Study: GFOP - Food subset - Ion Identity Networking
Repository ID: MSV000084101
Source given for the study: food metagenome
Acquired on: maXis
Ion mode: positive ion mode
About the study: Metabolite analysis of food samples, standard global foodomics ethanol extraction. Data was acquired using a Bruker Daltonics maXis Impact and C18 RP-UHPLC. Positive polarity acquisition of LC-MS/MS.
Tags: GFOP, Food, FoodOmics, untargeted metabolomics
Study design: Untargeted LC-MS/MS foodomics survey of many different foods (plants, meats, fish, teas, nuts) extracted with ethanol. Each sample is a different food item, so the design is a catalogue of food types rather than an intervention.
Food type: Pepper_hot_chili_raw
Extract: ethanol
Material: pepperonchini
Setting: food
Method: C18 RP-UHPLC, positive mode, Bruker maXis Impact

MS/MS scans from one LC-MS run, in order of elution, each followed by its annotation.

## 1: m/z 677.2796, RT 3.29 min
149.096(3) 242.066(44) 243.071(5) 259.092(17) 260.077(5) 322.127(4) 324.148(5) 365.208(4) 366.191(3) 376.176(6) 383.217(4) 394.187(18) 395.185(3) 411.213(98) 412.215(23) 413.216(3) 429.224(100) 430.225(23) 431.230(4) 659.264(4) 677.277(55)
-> Best formula C30H45NO11S2 as [M+NH4]+; not identified further.
Assigned peaks: 677.277: precursor; 659.264: C30H47N2O10S2+ loss of H2O; 324.148: C13H26NO6S+

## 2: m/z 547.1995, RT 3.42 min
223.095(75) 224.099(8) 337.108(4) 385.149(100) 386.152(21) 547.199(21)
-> C22H36NaO14+; most likely C22H36O14 as [M+Na]+. No structure assigned. Confidence 0.98.
Assigned peaks: 547.199: precursor; 223.095: C10H16NaO4+

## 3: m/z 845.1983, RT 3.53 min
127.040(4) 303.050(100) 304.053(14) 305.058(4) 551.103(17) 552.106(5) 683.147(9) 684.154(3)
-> C35H41O24+; most likely C35H40O24 as [M+H]+. No structure assigned. Class: Flavonoids. Confidence 0.94.
Assigned peaks: 683.147: C29H31O19+ loss of C6H10O5; 551.103: C24H23O15+; 303.050: C15H11O7+

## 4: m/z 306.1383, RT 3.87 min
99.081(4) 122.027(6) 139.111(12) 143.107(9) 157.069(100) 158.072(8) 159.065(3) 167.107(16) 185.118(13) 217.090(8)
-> Composition C13H24NO5S+; not identified further. Class: Carboxylic acids and derivatives. Confidence 0.93.
Assigned peaks: 217.090: C10H17O3S+ loss of C3H7NO2; 185.118: C10H17O3+ loss of C3H7NO2S; 167.107: C10H15O2+ loss of C3H9NO3S; 157.069: C8H13OS+ loss of C5H11NO4; 143.107: C8H15O2+ loss of C5H9NO3S; 139.111: C9H15O+ loss of C4H9NO4S; 122.027: C3H8NO2S+ loss of C10H16O3; 99.081: C6H11O+

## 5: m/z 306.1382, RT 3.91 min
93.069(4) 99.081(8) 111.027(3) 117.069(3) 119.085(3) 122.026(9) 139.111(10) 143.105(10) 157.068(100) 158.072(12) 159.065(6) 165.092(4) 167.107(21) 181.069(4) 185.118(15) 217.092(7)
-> Composition C13H24NO5S+; not identified further. Confidence 0.93.
Assigned peaks: 185.118: C10H17O3+ loss of C3H7NO2S; 167.107: C10H15O2+ loss of C3H9NO3S; 159.065: C7H11O4+ loss of C6H13NOS; 157.068: C8H13OS+ loss of C5H11NO4; 139.111: C9H15O+ loss of C4H9NO4S

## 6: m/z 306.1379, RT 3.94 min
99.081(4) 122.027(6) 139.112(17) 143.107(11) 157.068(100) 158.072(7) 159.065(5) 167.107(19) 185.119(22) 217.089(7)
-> Composition C13H24NO5S+; not identified further. Class: Carboxylic acids and derivatives. Confidence 0.93.
Assigned peaks: 217.089: C10H17O3S+ loss of C3H7NO2; 167.107: C10H15O2+ loss of C3H9NO3S; 159.065: C7H11O4+ loss of C6H13NOS; 157.068: C8H13OS+ loss of C5H11NO4; 143.107: C8H15O2+ loss of C5H9NO3S; 139.112: C9H15O+ loss of C4H9NO4S; 122.027: C3H8NO2S+ loss of C10H16O3; 99.081: C6H11O+

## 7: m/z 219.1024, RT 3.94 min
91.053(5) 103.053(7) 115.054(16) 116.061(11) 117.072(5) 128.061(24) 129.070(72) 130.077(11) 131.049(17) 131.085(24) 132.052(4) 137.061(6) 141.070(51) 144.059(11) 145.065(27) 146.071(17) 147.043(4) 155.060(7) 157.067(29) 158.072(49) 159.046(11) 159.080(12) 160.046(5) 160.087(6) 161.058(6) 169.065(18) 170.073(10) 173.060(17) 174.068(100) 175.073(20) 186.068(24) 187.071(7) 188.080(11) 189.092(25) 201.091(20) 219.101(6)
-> Composition C13H15O3+; not identified further. Confidence 1.00.
Assigned peaks: 219.101: precursor; 201.091: C13H13O2+ loss of H2O; 189.092: C12H13O2+ loss of CH2O; 186.068: C12H10O2+•; 174.068: C11H10O2+•; 173.060: C11H9O2+ loss of C2H6O; 169.065: C12H9O+ loss of CH6O2; 159.080: C11H11O+ loss of C2H4O2; 158.072: C11H10O+•; 147.043: C9H7O2+ loss of C4H8O; 145.065: C10H9O+ loss of C3H6O2; 141.070: C11H9+ loss of C2H6O3; 131.085: C10H11+ loss of C3H4O3; 131.049: C9H7O+ loss of C4H8O2; 130.077: C10H10+•; 129.070: C10H9+ loss of C3H6O3; 128.061: C10H8+•; 115.054: C9H7+ loss of C4H8O3

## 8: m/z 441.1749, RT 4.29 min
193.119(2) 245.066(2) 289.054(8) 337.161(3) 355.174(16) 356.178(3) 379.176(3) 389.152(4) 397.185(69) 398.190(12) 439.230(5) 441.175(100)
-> C19H30NaO10+; most likely C19H30O10 as [M+Na]+. No structure assigned. Confidence 0.92.
Assigned peaks: 441.175: precursor; 397.185: C18H30NaO8+ loss of CO2; 355.174: C16H28NaO7+ loss of C3H2O3

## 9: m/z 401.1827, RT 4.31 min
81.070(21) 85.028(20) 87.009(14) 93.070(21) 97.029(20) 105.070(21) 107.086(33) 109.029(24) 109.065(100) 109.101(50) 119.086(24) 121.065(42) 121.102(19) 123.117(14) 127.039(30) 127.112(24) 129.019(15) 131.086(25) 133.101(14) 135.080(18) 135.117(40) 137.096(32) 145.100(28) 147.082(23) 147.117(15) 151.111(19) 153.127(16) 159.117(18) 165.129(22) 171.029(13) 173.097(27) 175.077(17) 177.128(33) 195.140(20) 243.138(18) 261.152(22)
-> Composition C19H29O9+; not identified further. Confidence 0.92.
Assigned peaks: 243.138: C16H19O2+ loss of C3H10O7; 177.128: C12H17O+; 173.097: C12H13O+; 171.029: C7H7O5+; 159.117: C12H15+; 153.127: C10H17O+; 151.111: C10H15O+; 147.117: C11H15+; 145.100: C11H13+; 137.096: C9H13O+; 135.117: C10H15+; 135.080: C9H11O+; 133.101: C10H13+; 131.086: C10H11+; 129.019: C5H5O4+; 127.112: C8H15O+; 127.039: C6H7O3+; 123.117: C9H15+; 121.065: C8H9O+; 119.086: C9H11+; 109.101: C8H13+; 109.065: C7H9O+; 109.029: C6H5O2+; 107.086: C8H11+; 105.070: C8H9+; 97.029: C5H5O2+; 93.070: C7H9+; 87.009: C3H3O3+; 85.028: C4H5O2+; 81.070: C6H9+

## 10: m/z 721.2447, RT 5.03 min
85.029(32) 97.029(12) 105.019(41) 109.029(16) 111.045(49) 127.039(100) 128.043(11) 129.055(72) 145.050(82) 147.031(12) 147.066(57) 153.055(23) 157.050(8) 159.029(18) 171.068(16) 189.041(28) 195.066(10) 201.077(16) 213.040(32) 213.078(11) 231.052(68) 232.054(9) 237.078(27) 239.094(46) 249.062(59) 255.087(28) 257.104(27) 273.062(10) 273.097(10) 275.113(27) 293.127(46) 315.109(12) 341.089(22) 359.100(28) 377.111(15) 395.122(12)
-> C27H45O22+; most likely C27H44O22 as [M+H]+. No structure assigned. Class: Organooxygen compounds. Confidence 0.92.
Assigned peaks: 315.109: C14H19O8+; 275.113: C12H19O7+; 273.097: C12H17O7+; 255.087: C12H15O6+; 213.040: C9H9O6+; 195.066: C10H11O4+; 159.029: C6H7O5+; 157.050: C7H9O4+; 153.055: C8H9O3+; 147.066: C6H11O4+; 145.050: C6H9O4+; 129.055: C6H9O3+; 127.039: C6H7O3+; 111.045: C6H7O2+; 109.029: C6H5O2+; 105.019: C3H5O4+; 97.029: C5H5O2+; 85.029: C4H5O2+

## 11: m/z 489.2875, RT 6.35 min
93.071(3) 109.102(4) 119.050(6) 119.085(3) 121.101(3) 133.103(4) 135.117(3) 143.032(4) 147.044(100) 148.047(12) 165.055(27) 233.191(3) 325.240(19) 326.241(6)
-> Composition C28H41O7+; not identified further. Confidence 0.99.
Assigned peaks: 165.055: C9H9O3+; 147.044: C9H7O2+; 119.050: C8H7O+; 109.102: C8H13+

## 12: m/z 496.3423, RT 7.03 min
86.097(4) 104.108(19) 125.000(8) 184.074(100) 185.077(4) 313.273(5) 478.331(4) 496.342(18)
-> LPC 16:0, C24H50NO7P, [M+H]+; lysophosphatidylcholine by its class-specific fragments. Branching and the place of the chain on the backbone are not determined.
Assigned peaks: 496.342: precursor; 478.331: C24H49NO6P+ loss of H2O; 313.273: C19H37O3+ loss of C5H14NO4P; 184.074: C5H15NO4P+; 125.000: C2H6O4P+; 104.108: C5H14NO+; 86.097: C5H12N+

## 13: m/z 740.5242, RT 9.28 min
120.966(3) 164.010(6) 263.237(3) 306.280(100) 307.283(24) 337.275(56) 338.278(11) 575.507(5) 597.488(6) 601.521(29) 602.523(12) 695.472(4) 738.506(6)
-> [M+H]+ of C41H74NO8P: LNAPE 18:2/N-18:2, CCCCCC=CCC=CCCCCCCCC(=O)NCCOP(=O)(O)OCC(O)COC(=O)CCCCCCCC=CCC=CCCCCC, or an isomer much like it. Class: Glycerophospholipids. Confidence 0.93.
Assigned peaks: 601.521: C39H69O4+ loss of C2H6NO4P; 337.275: C21H37O3+; 306.280: C20H36NO+
Candidates for C41H74NO8P [M+H]+, with the chance of each: LNAPE 18:2/N-18:2, CCCCCC=CCC=CCCCCCCCC(=O)NCCOP(=O)(O)OCC(O)COC(=O)CCCCCCCC=CCC=CCCCCC 0.47; none of these 0.53

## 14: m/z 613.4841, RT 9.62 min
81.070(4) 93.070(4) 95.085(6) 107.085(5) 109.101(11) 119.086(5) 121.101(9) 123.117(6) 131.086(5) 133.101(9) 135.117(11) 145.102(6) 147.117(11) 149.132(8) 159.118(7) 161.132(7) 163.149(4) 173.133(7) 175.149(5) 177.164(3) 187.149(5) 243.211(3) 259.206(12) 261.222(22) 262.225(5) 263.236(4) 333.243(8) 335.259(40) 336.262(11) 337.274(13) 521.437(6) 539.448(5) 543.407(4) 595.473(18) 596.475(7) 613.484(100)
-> C39H65O5+; most likely C39H64O5 as [M+H]+. No structure assigned. Class: Glycerolipids. Confidence 0.95.
Assigned peaks: 613.484: precursor; 595.473: C39H63O4+ loss of H2O; 543.407: C34H55O5+ loss of C5H10; 539.448: C36H59O3+ loss of C3H6O2; 521.437: C36H57O2+ loss of C3H8O3; 337.274: C21H37O3+; 335.259: C21H35O3+; 333.243: C21H33O3+; 263.236: C18H31O+; 261.222: C18H29O+; 259.206: C18H27O+; 243.211: C18H27+; 187.149: C14H19+; 177.164: C13H21+; 175.149: C13H19+; 173.133: C13H17+; 163.149: C12H19+; 161.132: C12H17+; 159.118: C12H15+; 149.132: C11H17+; 147.117: C11H15+; 145.102: C11H13+; 135.117: C10H15+; 133.101: C10H13+; 131.086: C10H11+; 123.117: C9H15+; 121.101: C9H13+; 119.086: C9H11+; 109.101: C8H13+; 107.085: C8H11+; 95.085: C7H11+; 93.070: C7H9+; 81.070: C6H9+

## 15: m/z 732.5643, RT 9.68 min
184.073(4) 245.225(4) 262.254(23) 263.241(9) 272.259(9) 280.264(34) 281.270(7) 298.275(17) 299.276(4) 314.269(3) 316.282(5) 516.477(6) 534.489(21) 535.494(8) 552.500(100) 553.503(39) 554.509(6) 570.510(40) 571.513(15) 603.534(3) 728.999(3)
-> C40H78NO10+; most likely C40H77NO10 as [M+H]+. No structure assigned. Class: Sphingolipids. Confidence 0.99.
Assigned peaks: 570.510: C34H68NO5+ loss of C6H10O5; 552.500: C34H66NO4+ loss of C6H12O6; 534.489: C34H64NO3+ loss of C6H14O7; 298.275: C18H36NO2+; 280.264: C18H34NO+; 272.259: C16H34NO2+; 262.254: C18H32N+

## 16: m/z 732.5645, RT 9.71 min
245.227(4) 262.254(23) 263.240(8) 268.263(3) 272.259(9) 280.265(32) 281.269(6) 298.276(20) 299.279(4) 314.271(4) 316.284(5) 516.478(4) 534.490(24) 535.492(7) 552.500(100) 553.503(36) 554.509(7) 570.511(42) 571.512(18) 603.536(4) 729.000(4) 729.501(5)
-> C40H78NO10+; most likely C40H77NO10 as [M+H]+. No structure assigned. Class: Sphingolipids. Confidence 0.99.
Assigned peaks: 570.511: C34H68NO5+ loss of C6H10O5; 552.500: C34H66NO4+ loss of C6H12O6; 534.490: C34H64NO3+ loss of C6H14O7; 316.284: C18H38NO3+; 298.276: C18H36NO2+; 280.265: C18H34NO+; 272.259: C16H34NO2+; 262.254: C18H32N+

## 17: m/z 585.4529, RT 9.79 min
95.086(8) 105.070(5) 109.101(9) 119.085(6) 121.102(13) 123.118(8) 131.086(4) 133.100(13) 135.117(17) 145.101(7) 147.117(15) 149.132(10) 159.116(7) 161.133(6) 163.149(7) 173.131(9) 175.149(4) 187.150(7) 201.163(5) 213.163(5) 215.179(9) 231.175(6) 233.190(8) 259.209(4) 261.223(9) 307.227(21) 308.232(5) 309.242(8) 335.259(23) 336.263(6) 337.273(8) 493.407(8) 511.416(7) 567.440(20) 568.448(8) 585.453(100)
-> Composition C37H61O5+; not identified further. Class: Glycerolipids. Confidence 1.00.
Assigned peaks: 585.453: precursor; 568.448: C37H60O4+•; 567.440: C37H59O4+ loss of H2O; 511.416: C34H55O3+ loss of C3H6O2; 493.407: C34H53O2+ loss of C3H8O3; 337.273: C21H37O3+; 335.259: C21H35O3+; 309.242: C19H33O3+; 307.227: C19H31O3+; 261.223: C18H29O+; 233.190: C16H25O+; 231.175: C16H23O+; 215.179: C16H23+; 213.163: C16H21+; 201.163: C15H21+; 163.149: C12H19+; 161.133: C12H17+; 159.116: C12H15+; 149.132: C11H17+; 147.117: C11H15+; 145.101: C11H13+; 135.117: C10H15+; 133.100: C10H13+; 131.086: C10H11+; 121.102: C9H13+; 119.085: C9H11+; 109.101: C8H13+; 105.070: C8H9+; 95.086: C7H11+

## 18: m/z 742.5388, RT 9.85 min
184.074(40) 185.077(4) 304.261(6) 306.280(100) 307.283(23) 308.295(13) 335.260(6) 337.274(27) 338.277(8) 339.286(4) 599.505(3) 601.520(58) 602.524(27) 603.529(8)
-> Composition C41H77NO8P+; not identified further. Class: Glycerophospholipids. Confidence 0.99.
Assigned peaks: 601.520: C39H69O4+ loss of C2H8NO4P; 337.274: C21H37O3+; 308.295: C20H38NO+; 306.280: C20H36NO+; 184.074: C5H15NO4P+
